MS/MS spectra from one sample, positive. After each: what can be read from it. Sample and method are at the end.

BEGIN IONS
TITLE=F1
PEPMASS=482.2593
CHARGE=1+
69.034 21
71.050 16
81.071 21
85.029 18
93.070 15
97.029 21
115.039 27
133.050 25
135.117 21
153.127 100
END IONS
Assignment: C21H40NO11+; most likely C21H36O11 as [M+NH4]+. No structure assigned. (p = 0.95). CE 27.5.
Fragment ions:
69.034: C4H5O+
71.050: C4H7O+
81.071: C6H9+
85.029: C4H5O2+
93.070: C7H9+
97.029: C5H5O2+
115.039: C5H7O3+
133.050: C5H9O4+
135.117: C10H15+
153.127: C10H17O+
Candidates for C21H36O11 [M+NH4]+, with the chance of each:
13% C=CC1(C)CCC(C(C)(C)OC2OC(COC3OCC(O)(CO)C3O)C(O)C(O)C2O)O1
4% CC1(C)C2CCC(O)(COC3OC(COC4OCC(O)(CO)C4O)C(O)C(O)C3O)C1C2
4% CC1(C)OC2(C)CCC1CC2OC1OC(COC2OCC(O)(CO)C2O)C(O)C(O)C1O
4% Linalool oxide D 3-[apiosyl-(1->6)-glucoside], C=CC1(C)CCC(OC2OC(COC3OCC(O)(CO)C3O)C(O)C(O)C2O)C(C)(C)O1
75% other

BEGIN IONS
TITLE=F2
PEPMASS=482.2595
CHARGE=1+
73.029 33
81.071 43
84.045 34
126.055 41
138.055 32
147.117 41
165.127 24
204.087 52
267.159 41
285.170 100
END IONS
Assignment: The ion is C21H40NO11+. (p = 0.93). CE 27.5.
Fragment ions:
73.029: C3H5O2+
81.071: C6H9+
147.117: C11H15+
165.127: C11H17O+
204.087: C8H14NO5+
285.170: C15H25O5+ (C6H15NO6 lost)

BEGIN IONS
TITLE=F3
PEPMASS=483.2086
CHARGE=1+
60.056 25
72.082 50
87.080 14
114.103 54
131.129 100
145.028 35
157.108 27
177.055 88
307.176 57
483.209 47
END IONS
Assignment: C21H31N4O9+; most likely C21H30N4O9 as [M+H]+. No structure assigned. Likely class: Organooxygen compounds. (p = 0.94). CE 27.5.
Fragment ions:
72.082: C4H10N+
87.080: C5H11O+
114.103: C5H12N3+
131.129: C5H15N4+
145.028: C9H5O2+
157.108: C6H13N4O+
177.055: C10H9O3+
307.176: C15H23N4O3+ (C6H8O6 lost)
483.209: C21H31N4O9+ (precursor)

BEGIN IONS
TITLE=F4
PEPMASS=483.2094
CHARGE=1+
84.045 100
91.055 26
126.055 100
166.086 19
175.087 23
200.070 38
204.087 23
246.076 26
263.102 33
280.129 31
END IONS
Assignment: C21H31N4O9+; most likely C21H30N4O9 as [M+H]+. No structure assigned. Likely class: Carboxylic acids and derivatives. (p = 0.96). CE 27.5.
Fragment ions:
84.045: C4H6NO+
91.055: C7H7+
126.055: C6H8NO2+
166.086: C9H12NO2+
175.087: C10H11N2O+
200.070: C12H10NO2+
204.087: C8H14NO5+
246.076: C13H12NO4+
263.102: C13H15N2O4+
280.129: C13H18N3O4+
Candidates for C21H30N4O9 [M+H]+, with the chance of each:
21% CC(=O)NC1C(NC(=O)CC(N)C(=O)NC(Cc2ccccc2)C(=O)O)OC(CO)C(O)C1O (in silico)
79% other

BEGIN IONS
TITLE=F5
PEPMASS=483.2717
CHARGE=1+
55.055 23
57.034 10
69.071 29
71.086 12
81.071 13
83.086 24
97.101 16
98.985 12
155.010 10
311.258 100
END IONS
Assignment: C22H44O9P+; most likely C22H43O9P as [M+H]+. No structure assigned. Likely class: Glycerophospholipids. (p = 0.96). CE 27.5.
Fragment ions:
55.055: C4H7+
57.034: C3H5O+
69.071: C5H9+
71.086: C5H11+
81.071: C6H9+
83.086: C6H11+
97.101: C7H13+
98.985: H4O4P+
155.010: C3H8O5P+
311.258: C19H35O3+ (C3H9O6P lost)

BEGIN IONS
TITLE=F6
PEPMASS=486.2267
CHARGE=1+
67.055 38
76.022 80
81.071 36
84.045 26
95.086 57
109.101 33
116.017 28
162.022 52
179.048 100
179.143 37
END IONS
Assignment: C22H36N3O7S+; most likely C22H35N3O7S as [M+H]+. No structure assigned. Likely class: Carboxylic acids and derivatives. (p = 0.90). CE 27.5.
Fragment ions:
67.055: C5H7+
76.022: C2H6NS+
81.071: C6H9+
84.045: C4H6NO+
95.086: C7H11+
109.101: C8H13+
116.017: C4H6NOS+
162.022: C5H8NO3S+
179.143: C12H19O+
Candidates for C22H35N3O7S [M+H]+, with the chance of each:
11% CCCCCCCC=CC=CC(=O)NC(CCC(=O)NC(CS)C(=O)NCC(=O)O)C(=O)O (in silico)
3% CCCCCC=CC=CC(CC=O)SCC(NC(=O)CCC(N)C(=O)O)C(=O)NCC(=O)O (in silico)
86% other

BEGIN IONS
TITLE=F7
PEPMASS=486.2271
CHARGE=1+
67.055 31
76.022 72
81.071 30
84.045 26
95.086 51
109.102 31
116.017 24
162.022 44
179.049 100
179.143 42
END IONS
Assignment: C22H36N3O7S+; most likely C22H35N3O7S as [M+H]+. No structure assigned. Likely class: Carboxylic acids and derivatives. (p = 0.90). CE 27.5.
Fragment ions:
67.055: C5H7+
76.022: C2H6NS+
81.071: C6H9+
84.045: C4H6NO+
95.086: C7H11+
109.102: C8H13+
116.017: C4H6NOS+
162.022: C5H8NO3S+
179.143: C12H19O+
Candidates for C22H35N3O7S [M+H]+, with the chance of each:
11% CCCCCCCC=CC=CC(=O)NC(CCC(=O)NC(CS)C(=O)NCC(=O)O)C(=O)O (in silico)
3% CCCCCC=CC=CC(CC=O)SCC(NC(=O)CCC(N)C(=O)O)C(=O)NCC(=O)O (in silico)
86% other

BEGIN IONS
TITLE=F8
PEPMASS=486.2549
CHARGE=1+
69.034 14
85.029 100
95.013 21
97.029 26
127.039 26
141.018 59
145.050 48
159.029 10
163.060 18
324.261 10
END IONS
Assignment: C20H40NO12+; most likely C20H36O12 as [M+NH4]+. No structure assigned. Likely class: Fatty Acyls. (p = 0.97). CE 27.5.
Fragment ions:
69.034: C4H5O+
85.029: C4H5O2+
95.013: C5H3O2+
97.029: C5H5O2+
127.039: C6H7O3+
141.018: C6H5O4+
145.050: C6H9O4+
159.029: C6H7O5+
163.060: C6H11O5+

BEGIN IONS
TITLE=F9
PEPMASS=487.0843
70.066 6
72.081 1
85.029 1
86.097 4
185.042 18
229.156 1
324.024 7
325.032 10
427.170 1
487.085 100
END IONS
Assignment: Unknown. CE 27.5.

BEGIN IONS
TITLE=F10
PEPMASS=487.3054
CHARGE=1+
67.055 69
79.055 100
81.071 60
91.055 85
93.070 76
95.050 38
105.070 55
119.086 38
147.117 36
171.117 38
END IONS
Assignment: The ion is C29H43O6+. (p = 0.95). CE 27.5.
Fragment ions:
67.055: C5H7+
79.055: C6H7+
81.071: C6H9+
91.055: C7H7+
93.070: C7H9+
95.050: C6H7O+
105.070: C8H9+
119.086: C9H11+
147.117: C11H15+
171.117: C13H15+

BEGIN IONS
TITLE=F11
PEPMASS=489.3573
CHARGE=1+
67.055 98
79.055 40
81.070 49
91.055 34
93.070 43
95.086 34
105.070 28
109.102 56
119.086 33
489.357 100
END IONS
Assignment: The ion is C30H49O5+. (p = 1.00). CE 27.5.
Fragment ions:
67.055: C5H7+
79.055: C6H7+
81.070: C6H9+
91.055: C7H7+
93.070: C7H9+
95.086: C7H11+
105.070: C8H9+
109.102: C8H13+
119.086: C9H11+
489.357: C30H49O5+ (precursor)

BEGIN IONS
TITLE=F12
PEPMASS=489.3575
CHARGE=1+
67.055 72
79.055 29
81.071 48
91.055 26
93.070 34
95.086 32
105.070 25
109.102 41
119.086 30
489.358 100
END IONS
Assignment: The ion is C30H49O5+. (p = 1.00). CE 27.5.
Fragment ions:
67.055: C5H7+
79.055: C6H7+
81.071: C6H9+
91.055: C7H7+
93.070: C7H9+
95.086: C7H11+
105.070: C8H9+
109.102: C8H13+
119.086: C9H11+
489.358: C30H49O5+ (precursor)

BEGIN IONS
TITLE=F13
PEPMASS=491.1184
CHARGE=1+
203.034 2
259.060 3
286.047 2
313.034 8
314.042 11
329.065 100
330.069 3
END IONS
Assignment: The ion is C23H23O12+. (p = 1.00). CE 27.5.
Fragment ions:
313.034: C16H9O7+ (C7H14O5 lost)
314.042: C16H10O7+•
329.065: C17H13O7+ (C6H10O5 lost)

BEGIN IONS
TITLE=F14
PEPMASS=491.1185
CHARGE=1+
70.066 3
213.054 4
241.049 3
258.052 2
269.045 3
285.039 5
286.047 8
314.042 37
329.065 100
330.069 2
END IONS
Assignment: The ion is C23H23O12+. (p = 1.00). CE 27.5.
Fragment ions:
213.054: C13H9O3+
285.039: C15H9O6+
314.042: C16H10O7+•
329.065: C17H13O7+ (C6H10O5 lost)

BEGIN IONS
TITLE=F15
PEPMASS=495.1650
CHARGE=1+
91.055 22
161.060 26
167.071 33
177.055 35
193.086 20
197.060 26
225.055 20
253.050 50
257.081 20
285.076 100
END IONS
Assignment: Level 4: C27H27O9+. CE 27.5.
Fragment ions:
91.055: C7H7+
161.060: C10H9O2+
167.071: C9H11O3+
177.055: C10H9O3+
193.086: C11H13O3+
197.060: C13H9O2+
225.055: C14H9O3+
253.050: C15H9O4+
257.081: C15H13O4+
285.076: C16H13O5+

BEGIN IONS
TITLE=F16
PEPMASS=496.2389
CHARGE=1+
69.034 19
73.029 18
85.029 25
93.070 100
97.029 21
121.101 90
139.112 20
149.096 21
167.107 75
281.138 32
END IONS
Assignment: C21H38NO12+; most likely C21H34O12 as [M+NH4]+. No structure assigned. (p = 0.97). CE 27.5.
Fragment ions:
69.034: C4H5O+
73.029: C3H5O2+
85.029: C4H5O2+
93.070: C7H9+
97.029: C5H5O2+
121.101: C9H13+
139.112: C9H15O+
149.096: C10H13O+
167.107: C10H15O2+

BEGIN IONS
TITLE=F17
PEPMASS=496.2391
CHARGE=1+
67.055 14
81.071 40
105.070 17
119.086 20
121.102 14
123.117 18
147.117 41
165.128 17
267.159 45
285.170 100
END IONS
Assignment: C21H38NO12+; most likely C21H34O12 as [M+NH4]+. No structure assigned. (p = 0.97). CE 27.5.
Fragment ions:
67.055: C5H7+
81.071: C6H9+
105.070: C8H9+
119.086: C9H11+
121.102: C9H13+
123.117: C9H15+
147.117: C11H15+
165.128: C11H17O+
267.159: C15H23O4+
285.170: C15H25O5+

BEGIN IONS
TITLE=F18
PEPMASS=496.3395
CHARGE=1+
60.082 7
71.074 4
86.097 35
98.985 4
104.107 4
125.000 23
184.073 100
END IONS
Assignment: Fragments are those of a lysophosphatidylcholine. Mass fits LPC 16:0, C24H50NO7P, as [M+H]+. Branching and the place of the chain on the backbone are not determined. CE 27.5.
Fragment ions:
60.082: C3H10N+
86.097: C5H12N+
125.000: C2H6O4P+
184.073: C5H15NO4P+

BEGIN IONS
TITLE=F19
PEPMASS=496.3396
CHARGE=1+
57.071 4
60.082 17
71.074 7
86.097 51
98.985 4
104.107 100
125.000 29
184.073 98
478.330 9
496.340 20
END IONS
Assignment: lysophosphatidylcholine; LPC 16:0; C24H50NO7P; [M+H]+. CE 27.5.
Fragment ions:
60.082: C3H10N+
86.097: C5H12N+
98.985: H4O4P+
104.107: C5H14NO+
125.000: C2H6O4P+
184.073: C5H15NO4P+
478.330: C24H49NO6P+ (H2O lost)
496.340: C24H51NO7P+ (precursor)

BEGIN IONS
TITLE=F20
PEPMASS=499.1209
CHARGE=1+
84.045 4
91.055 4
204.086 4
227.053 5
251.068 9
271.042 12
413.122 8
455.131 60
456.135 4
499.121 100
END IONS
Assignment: C23H24NaO11+; most likely C23H24O11 as [M+Na]+. No structure assigned. (p = 0.95). CE 27.5.
Fragment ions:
91.055: C7H7+
227.053: C8H12NaO6+
251.068: C14H12NaO3+
271.042: C9H12NaO8+
413.122: C20H22NaO8+ (C3H2O3 lost)
455.131: C22H24NaO9+ (CO2 lost)
499.121: C23H24NaO11+ (precursor)
Candidates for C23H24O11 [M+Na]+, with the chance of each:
20% O=C(O)CC(=O)OCC1OC(Oc2ccccc2COC(=O)c2ccccc2)C(O)C(O)C1O (in silico)
80% other

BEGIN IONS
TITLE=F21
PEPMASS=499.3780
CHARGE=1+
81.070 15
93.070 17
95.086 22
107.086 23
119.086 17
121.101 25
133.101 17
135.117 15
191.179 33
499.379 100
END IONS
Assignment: The ion is C32H51O4+. (p = 1.00). CE 27.5.
Fragment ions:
81.070: C6H9+
93.070: C7H9+
95.086: C7H11+
107.086: C8H11+
119.086: C9H11+
121.101: C9H13+
133.101: C10H13+
135.117: C10H15+
191.179: C14H23+
499.379: C32H51O4+ (precursor)

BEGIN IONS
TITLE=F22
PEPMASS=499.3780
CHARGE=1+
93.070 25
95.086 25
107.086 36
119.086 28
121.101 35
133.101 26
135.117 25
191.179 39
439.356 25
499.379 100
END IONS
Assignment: The ion is C32H51O4+. Likely class: Prenol lipids. (p = 1.00). CE 27.5.
Fragment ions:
93.070: C7H9+
95.086: C7H11+
107.086: C8H11+
119.086: C9H11+
121.101: C9H13+
133.101: C10H13+
135.117: C10H15+
191.179: C14H23+
439.356: C30H47O2+ (C2H4O2 lost)
499.379: C32H51O4+ (precursor)

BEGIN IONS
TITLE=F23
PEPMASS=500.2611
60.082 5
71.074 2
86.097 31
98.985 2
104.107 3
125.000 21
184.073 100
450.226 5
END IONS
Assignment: No confident match or formula. CE 27.5.

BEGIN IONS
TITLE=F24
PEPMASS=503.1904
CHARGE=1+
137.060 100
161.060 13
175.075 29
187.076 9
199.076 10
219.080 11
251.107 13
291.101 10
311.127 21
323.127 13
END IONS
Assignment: Neutral formula C26H32O11 ([M+H-H2O]+); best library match Dehydrodiconiferyl alcohol 4-O-beta-D-glucopyranoside, SMILES COc1cc(C2Oc3c(OC)cc(C=CCO)cc3C2CO)ccc1OC1OC(CO)C(O)C(O)C1O. Regioisomers cannot be ruled out by MS2. Belongs to Phenylpropanoids and polyketides > 2-arylbenzofuran flavonoids. CE 27.5.
Fragment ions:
137.060: C8H9O2+
161.060: C10H9O2+
175.075: C11H11O2+
187.076: C12H11O2+
199.076: C13H11O2+
219.080: C16H11O+
251.107: C17H15O2+
291.101: C19H15O3+
311.127: C19H19O4+ (C7H12O6 lost)
323.127: C20H19O4+ (C6H12O6 lost)

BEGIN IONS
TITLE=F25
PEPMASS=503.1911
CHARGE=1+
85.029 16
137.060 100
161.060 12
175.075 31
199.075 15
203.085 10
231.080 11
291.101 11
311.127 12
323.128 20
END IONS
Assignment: The ion is C26H31O10+. Likely class: 2-arylbenzofuran flavonoids. (p = 1.00). CE 27.5.
Fragment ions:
85.029: C4H5O2+
137.060: C8H9O2+
161.060: C10H9O2+
175.075: C11H11O2+
199.075: C13H11O2+
203.085: C16H11+
231.080: C17H11O+
291.101: C19H15O3+
311.127: C19H19O4+ (C7H12O6 lost)
323.128: C20H19O4+ (C6H12O6 lost)

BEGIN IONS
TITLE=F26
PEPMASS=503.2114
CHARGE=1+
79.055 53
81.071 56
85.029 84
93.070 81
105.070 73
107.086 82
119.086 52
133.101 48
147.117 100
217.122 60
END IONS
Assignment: The ion is C23H35O12+. (p = 0.94). CE 27.5.
Fragment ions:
79.055: C6H7+
81.071: C6H9+
85.029: C4H5O2+
93.070: C7H9+
105.070: C8H9+
107.086: C8H11+
119.086: C9H11+
133.101: C10H13+
147.117: C11H15+
217.122: C14H17O2+

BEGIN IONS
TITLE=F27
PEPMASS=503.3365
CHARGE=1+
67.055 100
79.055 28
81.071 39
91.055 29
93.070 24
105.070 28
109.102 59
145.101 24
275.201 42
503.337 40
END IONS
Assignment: The ion is C30H47O6+. (p = 1.00). CE 27.5.
Fragment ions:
67.055: C5H7+
79.055: C6H7+
81.071: C6H9+
91.055: C7H7+
93.070: C7H9+
105.070: C8H9+
109.102: C8H13+
145.101: C11H13+
275.201: C18H27O2+
503.337: C30H47O6+ (precursor)

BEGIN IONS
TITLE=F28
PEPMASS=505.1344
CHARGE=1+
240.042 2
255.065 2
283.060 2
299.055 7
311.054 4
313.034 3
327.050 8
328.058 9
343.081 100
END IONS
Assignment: C24H25O12+; most likely C24H24O12 as [M+H]+. No structure assigned. (p = 0.95). CE 27.5.
Fragment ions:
299.055: C16H11O6+
327.050: C17H11O7+ (C7H14O5 lost)
343.081: C18H15O7+ (C6H10O5 lost)

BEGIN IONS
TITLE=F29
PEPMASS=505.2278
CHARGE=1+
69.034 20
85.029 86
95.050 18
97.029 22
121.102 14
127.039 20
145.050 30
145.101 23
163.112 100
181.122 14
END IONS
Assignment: The ion is C23H37O12+. (p = 0.94). CE 27.5.
Fragment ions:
69.034: C4H5O+
85.029: C4H5O2+
95.050: C6H7O+
97.029: C5H5O2+
121.102: C9H13+
127.039: C6H7O3+
145.050: C6H9O4+
145.101: C11H13+
163.112: C11H15O+
181.122: C11H17O2+

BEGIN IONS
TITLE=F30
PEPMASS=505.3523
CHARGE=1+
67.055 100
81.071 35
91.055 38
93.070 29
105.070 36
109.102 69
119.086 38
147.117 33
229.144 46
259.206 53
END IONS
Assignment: The ion is C30H49O6+. (p = 0.99). CE 27.5.
Fragment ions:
67.055: C5H7+
81.071: C6H9+
91.055: C7H7+
93.070: C7H9+
105.070: C8H9+
109.102: C8H13+
119.086: C9H11+
147.117: C11H15+
229.144: C12H21O4+
259.206: C18H27O+

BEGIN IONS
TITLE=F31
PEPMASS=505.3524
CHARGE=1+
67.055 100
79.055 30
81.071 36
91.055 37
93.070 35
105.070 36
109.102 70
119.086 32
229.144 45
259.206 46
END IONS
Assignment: The ion is C30H49O6+. (p = 0.99). CE 27.5.
Fragment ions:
67.055: C5H7+
79.055: C6H7+
81.071: C6H9+
91.055: C7H7+
93.070: C7H9+
105.070: C8H9+
109.102: C8H13+
119.086: C9H11+
229.144: C12H21O4+
259.206: C18H27O+

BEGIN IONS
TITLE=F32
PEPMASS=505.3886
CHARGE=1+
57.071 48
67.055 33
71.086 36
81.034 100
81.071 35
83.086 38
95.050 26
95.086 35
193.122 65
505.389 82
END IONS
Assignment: The ion is C31H53O5+. (p = 0.97). CE 27.5.
Fragment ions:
57.071: C4H9+
67.055: C5H7+
71.086: C5H11+
81.034: C5H5O+
81.071: C6H9+
83.086: C6H11+
95.050: C6H7O+
95.086: C7H11+
193.122: C12H17O2+
505.389: C31H53O5+ (precursor)

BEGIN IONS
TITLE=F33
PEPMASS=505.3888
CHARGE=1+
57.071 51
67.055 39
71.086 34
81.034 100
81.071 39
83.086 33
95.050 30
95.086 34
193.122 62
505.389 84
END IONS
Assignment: The ion is C31H53O5+. (p = 0.97). CE 27.5.
Fragment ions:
57.071: C4H9+
67.055: C5H7+
71.086: C5H11+
81.034: C5H5O+
81.071: C6H9+
83.086: C6H11+
95.050: C6H7O+
95.086: C7H11+
193.122: C12H17O2+
505.389: C31H53O5+ (precursor)

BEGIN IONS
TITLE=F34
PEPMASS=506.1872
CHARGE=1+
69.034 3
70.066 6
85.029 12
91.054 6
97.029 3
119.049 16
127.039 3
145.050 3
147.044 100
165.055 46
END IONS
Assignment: The ion is C21H32NO13+. Likely class: Cinnamic acids and derivatives. (p = 1.00). CE 27.5.
Fragment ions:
85.029: C4H5O2+
91.054: C7H7+
119.049: C8H7O+
147.044: C9H7O2+
165.055: C9H9O3+

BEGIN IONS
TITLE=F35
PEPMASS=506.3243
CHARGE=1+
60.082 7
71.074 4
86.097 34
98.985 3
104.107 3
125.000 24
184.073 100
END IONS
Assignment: [M+H]+ of LPC 17:2, C25H48NO7P (rule-based lipid annotation). CE 27.5.
Fragment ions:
60.082: C3H10N+
86.097: C5H12N+
125.000: C2H6O4P+
184.073: C5H15NO4P+

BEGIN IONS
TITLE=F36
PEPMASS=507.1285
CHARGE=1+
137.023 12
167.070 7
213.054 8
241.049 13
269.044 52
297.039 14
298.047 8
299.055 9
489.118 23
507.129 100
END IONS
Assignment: The ion is C27H23O10+. Likely class: Isoflavonoids. (p = 1.00). CE 27.5.
Fragment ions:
137.023: C7H5O3+
167.070: C9H11O3+
213.054: C13H9O3+
241.049: C14H9O4+
269.044: C15H9O5+
297.039: C16H9O6+
298.047: C16H10O6+•
299.055: C16H11O6+
489.118: C27H21O9+ (H2O lost)
507.129: C27H23O10+ (precursor)

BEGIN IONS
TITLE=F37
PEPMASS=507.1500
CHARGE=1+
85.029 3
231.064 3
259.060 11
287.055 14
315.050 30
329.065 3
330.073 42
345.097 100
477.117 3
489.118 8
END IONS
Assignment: C24H27O12+; most likely C24H26O12 as [M+H]+. No structure assigned. (p = 0.96). CE 27.5.
Fragment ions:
259.060: C14H11O5+
287.055: C15H11O6+
315.050: C16H11O7+ (C8H16O5 lost)
330.073: C17H14O7+•
345.097: C18H17O7+ (C6H10O5 lost)

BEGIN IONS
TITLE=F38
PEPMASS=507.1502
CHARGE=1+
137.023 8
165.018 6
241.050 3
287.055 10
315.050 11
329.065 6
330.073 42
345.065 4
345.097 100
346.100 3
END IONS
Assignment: C24H27O12+; most likely C24H26O12 as [M+H]+. No structure assigned. (p = 0.97). CE 27.5.
Fragment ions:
137.023: C7H5O3+
165.018: C8H5O4+
287.055: C15H11O6+
315.050: C16H11O7+ (C8H16O5 lost)
329.065: C17H13O7+ (C7H14O5 lost)
330.073: C17H14O7+•
345.097: C18H17O7+ (C6H10O5 lost)

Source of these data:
Organism listed for the study: Albizia julibrissin
MS platform: Q Exactive
Title: Reference metabolome of Albizia julibrissin, several tissues, redundant spectra removed
